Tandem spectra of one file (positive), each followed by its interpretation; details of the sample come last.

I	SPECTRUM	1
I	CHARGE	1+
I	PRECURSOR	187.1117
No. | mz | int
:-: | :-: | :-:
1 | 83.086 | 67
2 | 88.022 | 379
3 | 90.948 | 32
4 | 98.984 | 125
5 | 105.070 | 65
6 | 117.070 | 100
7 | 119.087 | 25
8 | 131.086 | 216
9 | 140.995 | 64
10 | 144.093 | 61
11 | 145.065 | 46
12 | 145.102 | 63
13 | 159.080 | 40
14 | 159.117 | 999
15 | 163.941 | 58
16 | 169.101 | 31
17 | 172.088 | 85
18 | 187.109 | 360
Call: The ion is C13H15O+. It comes off at 1.5 min.
Assigned peaks: 83.086: C6H11+; 105.070: C8H9+; 117.070: C9H9+; 131.086: C10H11+; 145.065: C10H9O+; 145.102: C11H13+; 159.117: C12H15+

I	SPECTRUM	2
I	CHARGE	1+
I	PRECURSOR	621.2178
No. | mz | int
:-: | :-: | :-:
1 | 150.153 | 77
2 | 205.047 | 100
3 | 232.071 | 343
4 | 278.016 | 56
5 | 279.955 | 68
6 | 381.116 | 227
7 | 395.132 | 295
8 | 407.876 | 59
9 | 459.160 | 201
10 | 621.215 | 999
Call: C28H38NaO14+; most likely C28H38O14 as [M+Na]+. No structure assigned. Likely class: Lignan glycosides. It comes off at 2.3 min.
Assigned peaks: 205.047: C9H10NaO4+; 232.071: C11H13NaO4+•; 381.116: C16H22NaO9+; 395.132: C17H24NaO9+; 621.215: C28H38NaO14+ precursor
Possible structures for C28H38O14 [M+Na]+ (probability): COc1cc(C=CCO)cc(OC)c1OC(CO)C(O)c1cc(OC)c(OC2OC(CO)C(O)C(O)C2O)c(OC)c1, p=44%; COc1cc(C(O)C(COC2OC(CO)C(O)C(O)C2O)Oc2c(OC)cc(CC=CO)cc2OC)cc(OC)c1O, p=4%; COc1cc(OC(CO)C(O)c2cc(OC)c(OC3OC(CO)C(O)C(O)C3O)c(OC)c2)c(OC)cc1C=CCO, p=4%; none of these, p=48%

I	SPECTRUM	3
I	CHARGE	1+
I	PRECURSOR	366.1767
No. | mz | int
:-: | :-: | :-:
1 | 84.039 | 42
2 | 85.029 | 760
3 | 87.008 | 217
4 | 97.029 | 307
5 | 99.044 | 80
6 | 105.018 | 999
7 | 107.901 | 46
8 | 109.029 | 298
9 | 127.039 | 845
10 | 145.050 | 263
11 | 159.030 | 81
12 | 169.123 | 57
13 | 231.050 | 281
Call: C15H28NO9+; most likely C15H24O9 as [M+NH4]+. No structure assigned. It comes off at 2.4 min.
Assigned peaks: 85.029: C4H5O2+; 87.008: C3H3O3+; 97.029: C5H5O2+; 99.044: C5H7O2+; 105.018: C3H5O4+; 109.029: C6H5O2+; 127.039: C6H7O3+; 145.050: C6H9O4+; 159.030: C6H7O5+; 169.123: C10H17O2+
Possible structures for C15H24O9 [M+NH4]+ (probability): CCC=CCCOC1OC(COC(=O)CC(=O)O)C(O)C(O)C1O, p=43%; none of these, p=57%

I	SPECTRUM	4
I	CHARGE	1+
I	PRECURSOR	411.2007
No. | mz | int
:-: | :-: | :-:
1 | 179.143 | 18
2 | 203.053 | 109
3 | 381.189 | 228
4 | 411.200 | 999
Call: C19H32NaO8+; most likely C19H32O8 as [M+Na]+. No structure assigned. It comes off at 2.5 min.
Assigned peaks: 179.143: C12H19O+; 203.053: C6H12NaO6+; 381.189: C18H30NaO7+; 411.200: C19H32NaO8+ precursor

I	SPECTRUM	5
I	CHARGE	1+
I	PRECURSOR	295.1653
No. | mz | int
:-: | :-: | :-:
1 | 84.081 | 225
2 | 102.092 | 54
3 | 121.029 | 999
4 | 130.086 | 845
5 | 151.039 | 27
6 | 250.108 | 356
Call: Formula C15H22N2O4 ([M+H]+), rings plus double bonds: 6. No structure assigned. It comes off at 2.6 min.
Assigned peaks: 84.081: C5H10N+; 102.092: C5H12NO+; 121.029: C7H5O2+; 130.086: C6H12NO2+; 250.108: C13H16NO4+

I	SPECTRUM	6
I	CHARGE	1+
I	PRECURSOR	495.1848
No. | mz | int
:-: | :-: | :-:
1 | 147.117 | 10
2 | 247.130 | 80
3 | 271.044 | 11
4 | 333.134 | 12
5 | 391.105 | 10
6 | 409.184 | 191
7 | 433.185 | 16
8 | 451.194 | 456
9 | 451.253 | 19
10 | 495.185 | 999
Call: C22H32NaO11+; most likely C22H32O11 as [M+Na]+. No structure assigned. It comes off at 2.6 min.
Assigned peaks: 247.130: C13H20NaO3+; 409.184: C19H30NaO8+; 451.194: C21H32NaO9+; 495.185: C22H32NaO11+ precursor

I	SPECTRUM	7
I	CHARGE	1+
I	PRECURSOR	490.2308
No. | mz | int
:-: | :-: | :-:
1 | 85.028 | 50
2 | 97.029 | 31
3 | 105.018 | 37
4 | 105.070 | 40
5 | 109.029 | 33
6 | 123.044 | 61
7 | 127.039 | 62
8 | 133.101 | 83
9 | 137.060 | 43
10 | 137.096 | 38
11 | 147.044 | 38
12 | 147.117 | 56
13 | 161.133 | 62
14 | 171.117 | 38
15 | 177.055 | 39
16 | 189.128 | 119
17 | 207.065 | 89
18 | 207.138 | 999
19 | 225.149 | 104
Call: C22H36NO11+; most likely C22H32O11 as [M+NH4]+. No structure assigned. It comes off at 2.6 min.
Assigned peaks: 85.028: C4H5O2+; 105.070: C8H9+; 123.044: C7H7O2+; 127.039: C6H7O3+; 133.101: C10H13+; 137.060: C8H9O2+; 147.117: C11H15+; 161.133: C12H17+; 189.128: C13H17O+; 207.065: C11H11O4+; 207.138: C13H19O2+; 225.149: C13H21O3+

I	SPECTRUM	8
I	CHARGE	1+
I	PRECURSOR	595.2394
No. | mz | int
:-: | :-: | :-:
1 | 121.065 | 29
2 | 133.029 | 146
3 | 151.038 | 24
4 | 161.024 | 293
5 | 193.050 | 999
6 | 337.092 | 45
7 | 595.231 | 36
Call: Ion formula probably C29H39O13+. It comes off at 2.6 min.
Assigned peaks: 133.029: C8H5O2+; 161.024: C9H5O3+; 193.050: C10H9O4+; 337.092: C16H17O8+

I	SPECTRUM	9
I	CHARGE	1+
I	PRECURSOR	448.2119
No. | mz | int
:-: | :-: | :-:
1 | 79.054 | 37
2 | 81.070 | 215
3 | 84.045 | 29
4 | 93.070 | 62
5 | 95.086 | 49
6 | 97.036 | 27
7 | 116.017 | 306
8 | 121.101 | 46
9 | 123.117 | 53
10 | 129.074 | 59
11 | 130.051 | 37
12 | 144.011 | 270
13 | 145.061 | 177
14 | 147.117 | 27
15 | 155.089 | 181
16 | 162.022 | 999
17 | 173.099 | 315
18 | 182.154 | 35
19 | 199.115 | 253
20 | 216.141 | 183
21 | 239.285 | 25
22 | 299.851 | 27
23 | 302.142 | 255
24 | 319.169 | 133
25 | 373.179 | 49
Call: C19H34N3O7S+; most likely C19H33N3O7S as [M+H]+. No structure assigned. Likely class: Carboxylic acids and derivatives. It comes off at 2.7 min.
Assigned peaks: 81.070: C6H9+; 93.070: C7H9+; 95.086: C7H11+; 116.017: C4H6NOS+; 121.101: C9H13+; 123.117: C9H15+; 129.074: C7H13S+; 144.011: C5H6NO2S+; 145.061: C5H9N2O3+; 155.089: C9H15S+; 162.022: C5H8NO3S+; 173.099: C9H17OS+; 199.115: C11H19OS+; 216.141: C11H22NOS+; 302.142: C14H24NO4S+; 319.169: C14H27N2O4S+; 373.179: C17H29N2O5S+
Possible structures for C19H33N3O7S [M+H]+ (probability): CCCCCCC(CC=O)SCC(NC(=O)CCC(N)C(=O)O)C(=O)NCC(=O)O, p=43%; none of these, p=57%

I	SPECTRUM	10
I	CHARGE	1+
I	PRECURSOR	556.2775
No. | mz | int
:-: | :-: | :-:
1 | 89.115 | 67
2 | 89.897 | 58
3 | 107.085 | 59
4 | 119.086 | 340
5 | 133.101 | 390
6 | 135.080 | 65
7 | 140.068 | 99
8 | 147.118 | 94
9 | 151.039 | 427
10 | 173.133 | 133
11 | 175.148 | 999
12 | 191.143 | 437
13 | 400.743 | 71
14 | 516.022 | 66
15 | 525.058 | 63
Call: C27H42NO11+; most likely C27H38O11 as [M+NH4]+. No structure assigned. Likely class: Tannins. It comes off at 2.8 min.
Assigned peaks: 107.085: C8H11+; 119.086: C9H11+; 133.101: C10H13+; 135.080: C9H11O+; 147.118: C11H15+; 151.039: C8H7O3+; 173.133: C13H17+; 175.148: C13H19+; 191.143: C13H19O+

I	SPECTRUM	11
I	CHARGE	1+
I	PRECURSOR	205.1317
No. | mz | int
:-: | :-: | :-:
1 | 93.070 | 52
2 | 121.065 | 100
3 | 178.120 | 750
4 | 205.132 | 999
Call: The ion is C10H18N2NaO+. It comes off at 2.9 min.
Assigned peaks: 93.070: C7H9+; 121.065: C8H9O+; 178.120: C9H17NNaO+; 205.132: C10H18N2NaO+ precursor

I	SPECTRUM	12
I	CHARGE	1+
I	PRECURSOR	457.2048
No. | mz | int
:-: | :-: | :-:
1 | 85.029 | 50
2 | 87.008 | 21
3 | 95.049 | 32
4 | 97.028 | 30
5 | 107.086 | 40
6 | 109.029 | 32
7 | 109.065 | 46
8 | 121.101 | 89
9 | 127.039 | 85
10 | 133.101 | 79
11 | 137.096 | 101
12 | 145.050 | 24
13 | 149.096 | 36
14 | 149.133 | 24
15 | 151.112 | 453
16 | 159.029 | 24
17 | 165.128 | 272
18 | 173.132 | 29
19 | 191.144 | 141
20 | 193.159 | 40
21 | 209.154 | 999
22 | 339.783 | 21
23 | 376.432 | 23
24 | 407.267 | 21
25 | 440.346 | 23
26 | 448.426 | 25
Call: The ion is C22H33O10+. It comes off at 2.9 min.
Assigned peaks: 85.029: C4H5O2+; 109.065: C7H9O+; 121.101: C9H13+; 127.039: C6H7O3+; 133.101: C10H13+; 137.096: C9H13O+; 151.112: C10H15O+; 165.128: C11H17O+; 191.144: C13H19O+; 193.159: C13H21O+; 209.154: C13H21O2+

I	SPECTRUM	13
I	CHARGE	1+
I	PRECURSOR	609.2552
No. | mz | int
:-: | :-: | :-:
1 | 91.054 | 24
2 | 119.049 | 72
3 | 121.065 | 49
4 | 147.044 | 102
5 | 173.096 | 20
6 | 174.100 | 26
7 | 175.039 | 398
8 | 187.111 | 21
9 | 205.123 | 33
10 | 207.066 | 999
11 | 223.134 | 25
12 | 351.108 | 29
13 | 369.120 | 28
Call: The ion is C30H41O13+. It comes off at 2.9 min.
Assigned peaks: 119.049: C8H7O+; 121.065: C8H9O+; 147.044: C9H7O2+; 175.039: C10H7O3+; 207.066: C11H11O4+

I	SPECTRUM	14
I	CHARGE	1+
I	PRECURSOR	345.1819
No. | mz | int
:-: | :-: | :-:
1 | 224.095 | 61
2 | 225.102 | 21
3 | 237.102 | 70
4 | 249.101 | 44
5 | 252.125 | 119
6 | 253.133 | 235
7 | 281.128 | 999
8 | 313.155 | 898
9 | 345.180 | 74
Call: C19H25N2O4+; most likely C19H24N2O4 as [M+H]+. No structure assigned. It comes off at 3.0 min.
Assigned peaks: 252.125: C16H16N2O+•; 253.133: C16H17N2O+; 281.128: C17H17N2O2+; 313.155: C18H21N2O3+; 345.180: C19H25N2O4+ precursor

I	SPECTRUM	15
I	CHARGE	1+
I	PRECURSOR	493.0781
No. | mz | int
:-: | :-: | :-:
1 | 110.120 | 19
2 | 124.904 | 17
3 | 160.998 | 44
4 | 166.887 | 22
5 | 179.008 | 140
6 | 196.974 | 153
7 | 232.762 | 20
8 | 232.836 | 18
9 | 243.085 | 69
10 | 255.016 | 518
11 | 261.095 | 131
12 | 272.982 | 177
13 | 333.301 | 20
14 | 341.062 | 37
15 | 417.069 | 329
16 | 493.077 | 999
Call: Unassigned. It comes off at 3.0 min.

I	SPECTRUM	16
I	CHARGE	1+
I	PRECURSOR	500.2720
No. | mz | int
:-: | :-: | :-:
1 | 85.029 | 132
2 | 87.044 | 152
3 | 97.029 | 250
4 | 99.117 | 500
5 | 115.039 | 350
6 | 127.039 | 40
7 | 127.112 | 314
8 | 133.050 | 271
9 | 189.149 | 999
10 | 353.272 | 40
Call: C21H42NO12+; most likely C21H38O12 as [M+NH4]+. No structure assigned. Likely class: Fatty Acyls. It comes off at 3.1 min.
Assigned peaks: 85.029: C4H5O2+; 87.044: C4H7O2+; 97.029: C5H5O2+; 99.117: C7H15+; 115.039: C5H7O3+; 127.039: C6H7O3+; 127.112: C8H15O+; 133.050: C5H9O4+; 189.149: C10H21O3+

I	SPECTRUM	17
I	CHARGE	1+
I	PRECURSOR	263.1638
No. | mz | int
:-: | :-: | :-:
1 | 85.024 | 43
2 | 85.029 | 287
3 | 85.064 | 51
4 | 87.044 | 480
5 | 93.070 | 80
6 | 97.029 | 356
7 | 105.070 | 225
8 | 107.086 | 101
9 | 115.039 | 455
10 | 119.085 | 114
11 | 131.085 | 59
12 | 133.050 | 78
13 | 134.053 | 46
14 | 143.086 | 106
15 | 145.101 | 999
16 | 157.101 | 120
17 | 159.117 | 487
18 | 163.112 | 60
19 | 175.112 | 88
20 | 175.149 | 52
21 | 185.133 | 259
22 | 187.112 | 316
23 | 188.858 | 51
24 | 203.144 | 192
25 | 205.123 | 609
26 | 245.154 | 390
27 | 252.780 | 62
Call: The ion is C16H23O3+. It comes off at 3.1 min.
Assigned peaks: 85.029: C4H5O2+; 85.064: C5H9O+; 87.044: C4H7O2+; 93.070: C7H9+; 97.029: C5H5O2+; 105.070: C8H9+; 107.086: C8H11+; 115.039: C5H7O3+; 119.085: C9H11+; 131.085: C10H11+; 143.086: C11H11+; 145.101: C11H13+; 157.101: C12H13+; 159.117: C12H15+; 163.112: C11H15O+; 175.112: C12H15O+; 175.149: C13H19+; 185.133: C14H17+; 187.112: C13H15O+; 203.144: C14H19O+; 205.123: C13H17O2+; 245.154: C16H21O2+

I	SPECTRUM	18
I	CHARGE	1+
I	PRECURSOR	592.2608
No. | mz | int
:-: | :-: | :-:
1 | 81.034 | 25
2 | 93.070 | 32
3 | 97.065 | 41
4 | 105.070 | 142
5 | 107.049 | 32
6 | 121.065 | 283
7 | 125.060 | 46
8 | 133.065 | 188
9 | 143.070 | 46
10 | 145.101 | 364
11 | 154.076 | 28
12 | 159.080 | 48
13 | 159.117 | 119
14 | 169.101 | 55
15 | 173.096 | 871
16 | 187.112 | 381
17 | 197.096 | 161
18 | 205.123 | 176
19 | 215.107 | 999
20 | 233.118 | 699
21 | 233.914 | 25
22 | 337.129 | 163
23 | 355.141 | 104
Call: The ion is C26H42NO14+. It comes off at 3.2 min.
Assigned peaks: 97.065: C6H9O+; 105.070: C8H9+; 121.065: C8H9O+; 125.060: C7H9O2+; 133.065: C9H9O+; 143.070: C7H11O3+; 145.101: C11H13+; 159.080: C11H11O+; 159.117: C12H15+; 169.101: C13H13+; 173.096: C12H13O+; 187.112: C13H15O+; 197.096: C14H13O+; 205.123: C13H17O2+; 215.107: C14H15O2+; 233.118: C14H17O3+; 337.129: C17H21O7+; 355.141: C17H23O8+

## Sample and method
Organism: Cucumis melo (melon)
Mass spectrometer: Q Exactive
Study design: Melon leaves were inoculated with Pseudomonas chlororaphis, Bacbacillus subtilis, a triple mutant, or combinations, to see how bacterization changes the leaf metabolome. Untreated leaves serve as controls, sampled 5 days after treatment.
Treatment: Bacillus subtilis 3610 alone
Time: 5 days
Material: leaves
Data set: bacterized leaves
Accession: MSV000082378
